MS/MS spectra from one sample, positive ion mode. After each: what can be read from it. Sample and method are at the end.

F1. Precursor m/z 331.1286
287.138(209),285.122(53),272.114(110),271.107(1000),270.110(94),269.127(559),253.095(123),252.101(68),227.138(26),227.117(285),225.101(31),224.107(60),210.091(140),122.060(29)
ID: C17H19N2O5+; most likely C17H18N2O5 as [M+H]+. No structure assigned. Elutes at 2595 s.
Peaks:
  210.091 C14H12NO+
  224.107 C15H14NO+
  227.117 C14H15N2O+
  252.101 C16H14NO2+ loss of CH5NO3
  253.095 C15H13N2O2+ loss of C2H6O3
  269.127 C16H17N2O2+ loss of CH2O3
  270.110 C16H16NO3+ loss of CH3NO2
  271.107 C15H15N2O3+ loss of C2H4O2
  272.114 C15H16N2O3+•
  285.122 C16H17N2O3+ loss of CH2O2
  287.138 C16H19N2O3+ loss of CO2

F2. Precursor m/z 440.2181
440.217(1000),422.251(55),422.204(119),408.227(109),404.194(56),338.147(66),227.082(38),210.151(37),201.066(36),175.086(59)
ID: Tentative composition C24H30N3O5+. Elutes at 2590 s.
Peaks:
  175.086 C10H11N2O+
  201.066 C11H9N2O2+
  227.082 C13H11N2O2+
  338.147 C19H20N3O3+
  404.194 C24H26N3O3+ loss of 2 H2O
  422.204 C24H28N3O4+ loss of H2O
  440.217 C24H30N3O5+ (precursor)
Structure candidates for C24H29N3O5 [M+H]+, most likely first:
  0.07 CC1(C)C2CC3Oc4c(ccc(O)c4C(=O)NCCNc4ccccn4)C(O)C3(O)C1C2
  0.05 C=c1[nH]c(=O)c(=Cc2c(C(C)(C)C(O)CO)[nH]c3ccc(CC4OC4(C)C)cc23)[nH]c1=O (in silico)
  0.88 none of these

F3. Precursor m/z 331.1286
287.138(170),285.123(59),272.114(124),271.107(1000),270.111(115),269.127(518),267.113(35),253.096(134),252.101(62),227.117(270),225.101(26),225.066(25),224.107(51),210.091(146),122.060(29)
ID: C17H19N2O5+; most likely C17H18N2O5 as [M+H]+. No structure assigned. Elutes at 2593 s.
Peaks:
  210.091 C14H12NO+
  224.107 C15H14NO+
  227.117 C14H15N2O+
  252.101 C16H14NO2+ loss of CH5NO3
  253.096 C15H13N2O2+ loss of C2H6O3
  269.127 C16H17N2O2+ loss of CH2O3
  270.111 C16H16NO3+ loss of CH3NO2
  271.107 C15H15N2O3+ loss of C2H4O2
  272.114 C15H16N2O3+•
  285.123 C16H17N2O3+ loss of CH2O2
  287.138 C16H19N2O3+ loss of CO2

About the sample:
Sample origin: Streptomyces coelicolor
Mass spectrometer: Diones UltiMate 3000
Preparation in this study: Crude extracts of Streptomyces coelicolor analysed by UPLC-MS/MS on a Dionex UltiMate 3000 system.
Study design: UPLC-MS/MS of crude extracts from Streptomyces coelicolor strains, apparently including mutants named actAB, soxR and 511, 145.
Dataset: Streptomyces data August 2019
Tags: Streptomyces
